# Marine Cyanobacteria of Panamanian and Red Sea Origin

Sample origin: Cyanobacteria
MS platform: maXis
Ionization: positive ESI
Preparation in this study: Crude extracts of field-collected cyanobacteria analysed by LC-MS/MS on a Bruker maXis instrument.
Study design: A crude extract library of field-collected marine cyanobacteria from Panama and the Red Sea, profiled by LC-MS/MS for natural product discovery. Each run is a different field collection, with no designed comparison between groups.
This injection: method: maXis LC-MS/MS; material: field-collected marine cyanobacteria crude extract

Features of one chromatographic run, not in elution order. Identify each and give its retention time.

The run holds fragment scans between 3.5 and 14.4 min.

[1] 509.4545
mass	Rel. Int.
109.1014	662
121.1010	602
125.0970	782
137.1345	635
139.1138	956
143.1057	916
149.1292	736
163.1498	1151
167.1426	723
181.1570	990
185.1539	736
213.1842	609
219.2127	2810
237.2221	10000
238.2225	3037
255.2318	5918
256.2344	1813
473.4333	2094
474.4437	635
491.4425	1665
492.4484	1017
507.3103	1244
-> Ion formula C32H61O4+; adduct and structure open. RT 555 s.
Fragment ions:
- m/z 109.1014 C8H13+
- m/z 121.1010 C9H13+
- m/z 125.0970 C8H13O+
- m/z 143.1057 C8H15O2+
- m/z 163.1498 C12H19+
- m/z 167.1426 C11H19O+
- m/z 181.1570 C12H21O+
- m/z 185.1539 C11H21O2+
- m/z 213.1842 C13H25O2+
- m/z 219.2127 C16H27+
- m/z 237.2221 C16H29O+
- m/z 255.2318 C16H31O2+
- m/z 473.4333 C32H57O2+ (2 H2O lost)
- m/z 491.4425 C32H59O3+ (H2O lost)

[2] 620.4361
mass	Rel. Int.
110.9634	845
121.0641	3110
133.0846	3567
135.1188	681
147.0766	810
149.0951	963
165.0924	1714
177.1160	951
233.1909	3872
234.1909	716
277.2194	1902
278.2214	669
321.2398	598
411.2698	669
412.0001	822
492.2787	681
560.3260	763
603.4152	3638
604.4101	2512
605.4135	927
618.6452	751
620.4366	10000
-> Ion formula C32H62NO10+; adduct and structure open. RT 409 s.
Fragment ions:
- m/z 121.0641 C8H9O+
- m/z 133.0846 C6H13O3+
- m/z 149.0951 C10H13O+
- m/z 165.0924 C10H13O2+
- m/z 233.1909 C16H25O+
- m/z 277.2194 C18H29O2+
- m/z 321.2398 C20H33O3+
- m/z 492.2787 C23H42NO10+
- m/z 603.4152 C32H59O10+ (NH3 lost)
- m/z 604.4101 C31H58NO10+ (CH4 lost)
- m/z 620.4366 C32H62NO10+ (precursor)

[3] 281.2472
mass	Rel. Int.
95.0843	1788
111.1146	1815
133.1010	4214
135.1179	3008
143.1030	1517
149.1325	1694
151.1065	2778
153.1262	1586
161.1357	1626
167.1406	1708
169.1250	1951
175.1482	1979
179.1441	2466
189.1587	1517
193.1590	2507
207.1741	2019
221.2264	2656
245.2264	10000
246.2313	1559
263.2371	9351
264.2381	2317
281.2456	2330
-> Ion formula C18H33O2+; adduct and structure open. RT 579 s.
Fragment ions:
- m/z 95.0843 C7H11+
- m/z 133.1010 C10H13+
- m/z 135.1179 C10H15+
- m/z 149.1325 C11H17+
- m/z 153.1262 C10H17O+
- m/z 179.1441 C12H19O+
- m/z 193.1590 C13H21O+ (C5H12O lost)
- m/z 207.1741 C14H23O+ (C4H10O lost)
- m/z 221.2264 C16H29+ (C2H4O2 lost)
- m/z 245.2264 C18H29+ (2 H2O lost)
- m/z 263.2371 C18H31O+ (H2O lost)
- m/z 281.2456 C18H33O2+ (precursor)

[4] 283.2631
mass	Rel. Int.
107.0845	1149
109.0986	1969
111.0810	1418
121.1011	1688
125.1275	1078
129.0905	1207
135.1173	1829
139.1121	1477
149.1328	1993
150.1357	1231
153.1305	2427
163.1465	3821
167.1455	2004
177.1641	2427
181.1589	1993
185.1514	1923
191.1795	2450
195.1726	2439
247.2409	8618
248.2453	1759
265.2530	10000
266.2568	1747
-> Ion formula C18H35O2+; adduct and structure open. RT 617 s.
Fragment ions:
- m/z 107.0845 C8H11+
- m/z 111.0810 C7H11O+
- m/z 121.1011 C9H13+
- m/z 129.0905 C7H13O2+
- m/z 135.1173 C10H15+
- m/z 139.1121 C9H15O+
- m/z 149.1328 C11H17+
- m/z 181.1589 C12H21O+
- m/z 195.1726 C13H23O+ (C5H12O lost)
- m/z 247.2409 C18H31+ (2 H2O lost)
- m/z 265.2530 C18H33O+ (H2O lost)

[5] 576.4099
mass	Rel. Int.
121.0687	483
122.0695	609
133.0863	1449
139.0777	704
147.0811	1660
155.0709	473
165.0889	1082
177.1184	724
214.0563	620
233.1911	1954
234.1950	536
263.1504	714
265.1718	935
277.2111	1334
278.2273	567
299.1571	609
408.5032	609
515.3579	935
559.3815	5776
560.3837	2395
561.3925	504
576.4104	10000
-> Ion formula C30H58NO9+; adduct and structure open. RT 412 s.
Fragment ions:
- m/z 133.0863 C6H13O3+
- m/z 147.0811 C10H11O+
- m/z 155.0709 C8H11O3+
- m/z 214.0563 C5H12NO8+
- m/z 233.1911 C16H25O+
- m/z 263.1504 C12H23O6+
- m/z 515.3579 C28H51O8+ (C2H7NO lost)
- m/z 559.3815 C30H55O9+ (NH3 lost)
- m/z 576.4104 C30H58NO9+ (precursor)

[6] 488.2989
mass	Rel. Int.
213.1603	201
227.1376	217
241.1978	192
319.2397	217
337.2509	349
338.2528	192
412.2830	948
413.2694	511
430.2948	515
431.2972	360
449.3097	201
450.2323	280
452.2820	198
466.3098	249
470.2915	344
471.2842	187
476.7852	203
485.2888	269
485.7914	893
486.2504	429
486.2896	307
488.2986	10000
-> glycocholic acid, CC(CCC(=O)NCC(=O)O)C1CCC2C3C(O)CC4CC(O)CCC4(C)C3CC(O)C12C or a close isomer (C26H43NO6, [M+Na]+). RT 252 s.
Chance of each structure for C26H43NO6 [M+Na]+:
- 0.27 glycocholic acid, CC(CCC(=O)NCC(=O)O)C1CCC2C3C(O)CC4CC(O)CCC4(C)C3CC(O)C12C
- 0.07 CC(CCC(=O)NCC(=O)O)C1CCC2C3(O)CCC4CC(O)CCC4(C)C3CC(O)C12C
- 0.66 other
Fragment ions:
- m/z 241.1978 C18H25+
- m/z 338.2528 C16H36NO6+
- m/z 470.2915 C26H41NNaO5+ (H2O lost)
- m/z 488.2986 C26H43NNaO6+ (precursor)

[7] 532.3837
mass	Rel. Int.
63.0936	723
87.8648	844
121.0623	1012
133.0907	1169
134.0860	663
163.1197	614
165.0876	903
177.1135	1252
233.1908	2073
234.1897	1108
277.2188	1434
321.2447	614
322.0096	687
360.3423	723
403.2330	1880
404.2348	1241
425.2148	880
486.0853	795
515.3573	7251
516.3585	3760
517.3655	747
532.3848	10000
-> Ion formula C28H54NO8+; adduct and structure open. RT 414 s.
Fragment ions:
- m/z 233.1908 C16H25O+
- m/z 277.2188 C18H29O2+
- m/z 403.2330 C20H35O8+
- m/z 515.3573 C28H51O8+ (NH3 lost)
- m/z 516.3585 C27H50NO8+ (CH4 lost)
- m/z 532.3848 C28H54NO8+ (precursor)

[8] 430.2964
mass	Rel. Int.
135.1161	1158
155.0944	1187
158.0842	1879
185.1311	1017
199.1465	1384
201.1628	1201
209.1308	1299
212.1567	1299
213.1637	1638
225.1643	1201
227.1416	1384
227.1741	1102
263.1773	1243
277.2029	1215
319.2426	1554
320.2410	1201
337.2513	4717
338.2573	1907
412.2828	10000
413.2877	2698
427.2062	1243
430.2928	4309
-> glycocholic acid, CC(CCC(=O)NCC(=O)O)C1CCC2C3C(O)CC4CC(O)CCC4(C)C3CC(O)C12C or a close isomer (C26H43NO6, [M+H-2H2O]+). RT 251 s.
Chance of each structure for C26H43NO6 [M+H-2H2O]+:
- 0.48 glycocholic acid, CC(CCC(=O)NCC(=O)O)C1CCC2C3C(O)CC4CC(O)CCC4(C)C3CC(O)C12C
- 0.08 CC(CCC(=O)NCC(=O)O)C1CCC2C3(O)CCC4CC(O)CCC4(C)C3CC(O)C12C
- 0.44 other
Fragment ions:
- m/z 135.1161 C10H15+
- m/z 185.1311 C14H17+
- m/z 199.1465 C15H19+
- m/z 201.1628 C15H21+
- m/z 209.1308 C16H17+
- m/z 213.1637 C16H21+
- m/z 225.1643 C17H21+
- m/z 227.1416 C16H19O+
- m/z 319.2426 C24H31+
- m/z 320.2410 C23H30N+
- m/z 337.2513 C24H33O+ (C2H7NO3 lost)
- m/z 412.2828 C26H38NO3+ (H2O lost)
- m/z 430.2928 C26H40NO4+ (precursor)

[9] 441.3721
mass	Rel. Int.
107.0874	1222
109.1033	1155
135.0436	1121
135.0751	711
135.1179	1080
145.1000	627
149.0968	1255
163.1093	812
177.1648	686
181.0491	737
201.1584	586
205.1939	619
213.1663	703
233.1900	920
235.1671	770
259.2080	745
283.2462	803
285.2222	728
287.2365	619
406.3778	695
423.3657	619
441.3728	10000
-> Ion formula C30H49O2+; adduct and structure open. RT 653 s.
Chance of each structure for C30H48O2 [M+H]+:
- 0.14 11-oxo-alpha-amyrin, CC1CCC2(C)CCC3(C)C(=CC(=O)C4C5(C)CCC(O)C(C)(C)C5CCC43C)C2C1C
- 0.86 other
Fragment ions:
- m/z 107.0874 C8H11+
- m/z 135.0436 C8H7O2+
- m/z 135.1179 C10H15+
- m/z 145.1000 C11H13+
- m/z 149.0968 C10H13O+
- m/z 177.1648 C13H21+
- m/z 205.1939 C15H25+
- m/z 213.1663 C16H21+
- m/z 233.1900 C16H25O+
- m/z 235.1671 C15H23O2+
- m/z 259.2080 C18H27O+
- m/z 285.2222 C20H29O+
- m/z 287.2365 C20H31O+
- m/z 423.3657 C30H47O+ (H2O lost)
- m/z 441.3728 C30H49O2+ (precursor)

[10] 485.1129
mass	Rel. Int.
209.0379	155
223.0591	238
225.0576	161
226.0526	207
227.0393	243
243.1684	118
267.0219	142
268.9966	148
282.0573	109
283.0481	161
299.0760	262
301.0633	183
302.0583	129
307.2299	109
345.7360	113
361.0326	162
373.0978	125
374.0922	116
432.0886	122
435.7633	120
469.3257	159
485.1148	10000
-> Ion formula C23H21F3N2NaO3S+; adduct and structure open. This ion alone may not settle the call. RT 544 s.
